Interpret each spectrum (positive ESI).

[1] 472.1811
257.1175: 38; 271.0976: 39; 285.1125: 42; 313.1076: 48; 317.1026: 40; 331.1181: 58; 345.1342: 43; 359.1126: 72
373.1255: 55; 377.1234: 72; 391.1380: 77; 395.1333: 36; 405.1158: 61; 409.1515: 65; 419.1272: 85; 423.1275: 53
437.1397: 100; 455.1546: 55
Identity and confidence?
Not annotated. Retention 273 s.

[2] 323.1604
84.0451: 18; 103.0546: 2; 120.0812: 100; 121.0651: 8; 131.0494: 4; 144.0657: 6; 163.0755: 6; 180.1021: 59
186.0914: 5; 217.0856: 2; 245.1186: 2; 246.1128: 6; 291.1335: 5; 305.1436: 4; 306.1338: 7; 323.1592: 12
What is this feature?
Peaks explained: 180.1021 C10H14NO2+, 144.0657 C6H10NO3+, 121.0651 C8H9O+, 120.0812 C8H10N+. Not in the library, but it fragments like 3-hydroxypentanoyl phenylalanine (CCC(O)CC(=O)NC(Cc1ccccc1)C(=O)O) offset by +57.0215 = +C2H3NO. Likely C16H22N2O5, observed as [M+H]+. Treat the relationship as a lead only. Retention 277 s.

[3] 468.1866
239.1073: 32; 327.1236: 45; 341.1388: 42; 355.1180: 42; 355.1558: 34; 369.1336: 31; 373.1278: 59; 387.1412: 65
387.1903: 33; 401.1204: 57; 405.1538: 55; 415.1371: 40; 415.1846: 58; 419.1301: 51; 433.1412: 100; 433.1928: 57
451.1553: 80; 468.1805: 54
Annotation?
Unassigned. Retention 316 s.

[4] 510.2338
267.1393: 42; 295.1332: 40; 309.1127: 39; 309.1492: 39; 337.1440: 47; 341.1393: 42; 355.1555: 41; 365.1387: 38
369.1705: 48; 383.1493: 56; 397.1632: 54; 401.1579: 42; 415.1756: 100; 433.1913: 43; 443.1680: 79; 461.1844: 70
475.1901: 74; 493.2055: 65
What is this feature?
Assigned ions: 415.1756 C23H27O7+, 383.1493 C22H23O6+, 369.1705 C22H25O5+, 267.1393 C18H19O2+. C25H36NO10+; most likely C25H32O10 as [M+NH4]+. No structure assigned. Retention 452 s.

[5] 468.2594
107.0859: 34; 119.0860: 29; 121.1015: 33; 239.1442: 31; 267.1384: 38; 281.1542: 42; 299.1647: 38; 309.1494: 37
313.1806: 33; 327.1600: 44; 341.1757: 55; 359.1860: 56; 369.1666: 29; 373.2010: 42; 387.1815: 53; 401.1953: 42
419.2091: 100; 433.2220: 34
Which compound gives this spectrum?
Fragment formulas: 419.2091 C23H31O7+, 387.1815 C22H27O6+, 359.1860 C21H27O5+, 341.1757 C21H25O4+. C24H38NO8+; most likely C24H34O8 as [M+NH4]+. No structure assigned. Retention 598 s.

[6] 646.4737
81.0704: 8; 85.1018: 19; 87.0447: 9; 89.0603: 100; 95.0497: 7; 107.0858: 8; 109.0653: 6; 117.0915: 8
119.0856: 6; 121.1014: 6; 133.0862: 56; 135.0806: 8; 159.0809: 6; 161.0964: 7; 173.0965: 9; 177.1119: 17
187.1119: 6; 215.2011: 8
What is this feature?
Assigned ions: 177.1119 C8H17O4+, 133.0862 C6H13O3+, 89.0603 C4H9O2+, 85.1018 C6H13+. C31H68NO12+; most likely C31H64O12 as [M+NH4]+. No structure assigned. Class: Organooxygen compounds. Retention 599 s.
Chance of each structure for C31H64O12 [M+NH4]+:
CCCCCCCCCOCCOCCOCCOCCOCCOCCOCCOCCOCCOCCOCCO (27%)
none of these (73%)

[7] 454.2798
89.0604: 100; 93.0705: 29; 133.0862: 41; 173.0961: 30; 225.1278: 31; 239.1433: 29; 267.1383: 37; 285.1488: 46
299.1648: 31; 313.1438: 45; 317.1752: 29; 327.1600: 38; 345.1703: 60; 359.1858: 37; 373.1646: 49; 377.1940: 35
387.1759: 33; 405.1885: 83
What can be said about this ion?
Main product ions: 359.1858 C21H27O5+, 225.1278 C16H17O+, 173.0961 C12H13O+. C24H40NO7+; most likely C24H36O7 as [M+NH4]+. No structure assigned. Retention 600 s.

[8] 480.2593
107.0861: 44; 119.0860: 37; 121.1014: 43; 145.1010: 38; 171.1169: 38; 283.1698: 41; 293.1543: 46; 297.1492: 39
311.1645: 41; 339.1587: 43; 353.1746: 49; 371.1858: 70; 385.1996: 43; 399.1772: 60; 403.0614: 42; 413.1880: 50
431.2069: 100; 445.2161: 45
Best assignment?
Assigned ions: 431.2069 C24H31O7+, 371.1858 C22H27O5+, 283.1698 C19H23O2+, 145.1010 C11H13+, 121.1014 C9H13+, 107.0861 C8H11+. C25H38NO8+; most likely C25H34O8 as [M+NH4]+. No structure assigned. Retention 603 s.

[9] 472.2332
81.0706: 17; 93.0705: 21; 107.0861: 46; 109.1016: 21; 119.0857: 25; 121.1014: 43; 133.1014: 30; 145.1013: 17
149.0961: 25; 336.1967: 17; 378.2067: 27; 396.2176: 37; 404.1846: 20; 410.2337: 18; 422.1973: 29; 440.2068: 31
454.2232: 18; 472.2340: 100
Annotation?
Fragment formulas: 396.2176 C24H30NO4+, 121.1014 C9H13+, 107.0861 C8H11+. Best ion formula, uncertain: C26H34NO7+. Retention 605 s.

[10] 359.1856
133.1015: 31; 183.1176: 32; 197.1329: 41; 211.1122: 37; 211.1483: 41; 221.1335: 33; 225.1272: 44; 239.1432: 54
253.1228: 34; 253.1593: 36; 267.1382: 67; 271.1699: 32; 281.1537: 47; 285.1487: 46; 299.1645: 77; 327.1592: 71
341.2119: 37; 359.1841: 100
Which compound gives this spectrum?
Not annotated. Retention 609 s.

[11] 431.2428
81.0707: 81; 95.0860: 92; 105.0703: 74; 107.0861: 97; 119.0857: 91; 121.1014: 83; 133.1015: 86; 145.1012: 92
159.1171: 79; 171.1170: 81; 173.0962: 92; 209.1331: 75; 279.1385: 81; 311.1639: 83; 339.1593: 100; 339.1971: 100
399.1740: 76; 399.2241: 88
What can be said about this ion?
Peaks explained: 339.1971 C22H27O3+, 173.0962 C12H13O+, 107.0861 C8H11+, 95.0860 C7H11+. The ion is C25H35O6+. Retention 610 s.

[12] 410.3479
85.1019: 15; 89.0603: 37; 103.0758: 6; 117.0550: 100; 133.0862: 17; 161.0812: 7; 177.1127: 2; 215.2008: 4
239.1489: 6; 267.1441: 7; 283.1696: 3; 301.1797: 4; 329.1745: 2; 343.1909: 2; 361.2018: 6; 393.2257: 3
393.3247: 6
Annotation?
C21H48NO6+; most likely C21H44O6 as [M+NH4]+. No structure assigned. Retention 630 s.

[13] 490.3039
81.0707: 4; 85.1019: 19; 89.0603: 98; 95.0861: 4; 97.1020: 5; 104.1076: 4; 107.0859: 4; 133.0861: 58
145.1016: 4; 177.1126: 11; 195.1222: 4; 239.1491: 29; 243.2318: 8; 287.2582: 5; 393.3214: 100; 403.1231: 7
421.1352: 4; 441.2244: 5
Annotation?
Peaks explained: 393.3214 C21H45O6+, 133.0861 C6H13O3+, 89.0603 C4H9O2+. C21H48NO9S+; most likely C21H44O9S as [M+NH4]+. No structure assigned. Retention 630 s.
Chance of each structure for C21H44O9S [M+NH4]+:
CCCCCCCCCCCOCCOCCOCCOCCOCCOS(=O)(=O)O (in silico) (19%)
none of these (81%)

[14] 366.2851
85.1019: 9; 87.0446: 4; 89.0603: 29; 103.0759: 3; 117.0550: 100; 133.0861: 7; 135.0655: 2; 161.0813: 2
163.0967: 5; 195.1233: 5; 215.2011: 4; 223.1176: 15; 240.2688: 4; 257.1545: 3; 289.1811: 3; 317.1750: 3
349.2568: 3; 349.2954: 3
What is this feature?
Fragment formulas: 223.1176 C9H19O6+, 117.0550 C5H9O3+, 89.0603 C4H9O2+, 85.1019 C6H13+. C18H40NO6+; most likely C18H36O6 as [M+NH4]+. No structure assigned. Retention 632 s.

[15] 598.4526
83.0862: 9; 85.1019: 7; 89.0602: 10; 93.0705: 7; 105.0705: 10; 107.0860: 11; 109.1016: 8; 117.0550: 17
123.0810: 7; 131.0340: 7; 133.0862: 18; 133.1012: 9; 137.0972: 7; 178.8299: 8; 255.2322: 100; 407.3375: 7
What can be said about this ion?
Assigned ions: 255.2322 C16H31O2+, 133.0862 C6H13O3+, 117.0550 C5H9O3+, 107.0860 C8H11+, 105.0705 C8H9+, 89.0602 C4H9O2+. C30H64NO10+; most likely C30H60O10 as [M+NH4]+. No structure assigned. Retention 661 s.
Chance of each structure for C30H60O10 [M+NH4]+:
CCCCCCCCCCCCCC(=O)OCCOCCOCCOCCOCCOCCOCCOCCO (27%)
none of these (73%)

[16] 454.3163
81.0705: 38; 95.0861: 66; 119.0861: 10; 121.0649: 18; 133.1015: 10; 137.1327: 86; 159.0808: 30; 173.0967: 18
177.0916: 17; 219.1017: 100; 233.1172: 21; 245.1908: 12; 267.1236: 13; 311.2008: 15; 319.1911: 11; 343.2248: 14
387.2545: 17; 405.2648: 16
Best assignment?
Fragments: 219.1017 C13H15O3+, 137.1327 C10H17+, 95.0861 C7H11+. C25H44NO6+; most likely C25H40O6 as [M+NH4]+. No structure assigned. Retention 671 s.

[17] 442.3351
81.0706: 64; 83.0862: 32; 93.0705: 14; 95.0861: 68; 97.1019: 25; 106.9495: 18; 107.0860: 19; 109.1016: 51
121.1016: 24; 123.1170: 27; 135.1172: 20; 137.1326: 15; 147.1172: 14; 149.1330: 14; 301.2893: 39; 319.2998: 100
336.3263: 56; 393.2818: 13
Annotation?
Assigned ions: 319.2998 C22H39O+, 95.0861 C7H11+. Formula C25H47NO3S ([M+H]+), rings plus double bonds: 3. No structure assigned. Retention 683 s.

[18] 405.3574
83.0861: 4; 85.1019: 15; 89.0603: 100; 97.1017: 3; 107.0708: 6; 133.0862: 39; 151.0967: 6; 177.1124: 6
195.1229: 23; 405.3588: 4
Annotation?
Fragment formulas: 195.1229 C8H19O5+, 85.1019 C6H13+. The ion is C23H49O5+. Retention 690 s.

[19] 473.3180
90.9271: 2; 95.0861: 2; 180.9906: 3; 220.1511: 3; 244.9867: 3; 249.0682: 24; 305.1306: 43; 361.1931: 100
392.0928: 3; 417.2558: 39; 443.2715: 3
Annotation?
Fragment formulas: 417.2558 C25H38O3P+, 361.1931 C21H30O3P+, 305.1306 C17H22O3P+, 249.0682 C13H14O3P+. C29H46O3P+; most likely C29H45O3P as [M+H]+. No structure assigned. Class: Benzene and substituted derivatives. Retention 703 s.
Chance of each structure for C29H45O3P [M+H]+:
CC(C)(C)c1ccc(OP(C)(=O)Oc2ccc(C(C)(C)C)cc2C(C)(C)C)c(C(C)(C)C)c1 (25%)
bis(2,4-ditert-butylphenyl) methyl phosphite, COP(Oc1ccc(C(C)(C)C)cc1C(C)(C)C)Oc1ccc(C(C)(C)C)cc1C(C)(C)C (14%)
Cc1cc(C(C)(C)C)c(OP(O)Oc2ccc(C(C)(C)C)cc2C(C)(C)C)c(C(C)(C)C)c1 (11%)
none of these (50%)

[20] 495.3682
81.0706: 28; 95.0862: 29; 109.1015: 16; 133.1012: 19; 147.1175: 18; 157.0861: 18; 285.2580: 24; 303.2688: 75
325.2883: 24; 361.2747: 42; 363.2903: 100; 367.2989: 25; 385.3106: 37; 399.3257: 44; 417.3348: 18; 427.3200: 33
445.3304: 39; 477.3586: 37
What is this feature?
Fragments: 363.2903 C23H39O3+, 361.2747 C23H37O3+, 303.2688 C21H35O+. C29H51O6+; most likely C29H50O6 as [M+H]+. No structure assigned. Retention 703 s.

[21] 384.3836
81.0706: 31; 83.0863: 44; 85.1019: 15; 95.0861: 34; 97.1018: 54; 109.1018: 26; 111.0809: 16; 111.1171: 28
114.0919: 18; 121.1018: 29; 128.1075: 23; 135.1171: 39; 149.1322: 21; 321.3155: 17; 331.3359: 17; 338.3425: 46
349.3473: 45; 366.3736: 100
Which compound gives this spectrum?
Fragments: 366.3736 C24H48NO+, 338.3425 C22H44NO+, 97.1018 C7H13+. The ion is C24H50NO2+. Retention 710 s.

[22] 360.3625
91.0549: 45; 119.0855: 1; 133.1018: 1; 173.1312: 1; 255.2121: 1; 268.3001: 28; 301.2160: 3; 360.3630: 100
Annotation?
Peaks explained: 268.3001 C18H38N+, 91.0549 C7H7+. The ion is C25H46N+. Retention 720 s.

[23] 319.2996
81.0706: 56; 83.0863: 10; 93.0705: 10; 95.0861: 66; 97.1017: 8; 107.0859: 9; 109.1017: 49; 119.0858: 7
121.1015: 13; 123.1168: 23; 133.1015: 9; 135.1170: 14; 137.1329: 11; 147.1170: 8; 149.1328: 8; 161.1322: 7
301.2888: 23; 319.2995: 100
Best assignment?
Main product ions: 123.1168 C9H15+, 109.1017 C8H13+, 95.0861 C7H11+, 81.0706 C6H9+. The ion is C22H39O+. Retention 734 s.

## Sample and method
Source given for the study: environmental samples
Mass spectrometer: Q Exactive
Preparation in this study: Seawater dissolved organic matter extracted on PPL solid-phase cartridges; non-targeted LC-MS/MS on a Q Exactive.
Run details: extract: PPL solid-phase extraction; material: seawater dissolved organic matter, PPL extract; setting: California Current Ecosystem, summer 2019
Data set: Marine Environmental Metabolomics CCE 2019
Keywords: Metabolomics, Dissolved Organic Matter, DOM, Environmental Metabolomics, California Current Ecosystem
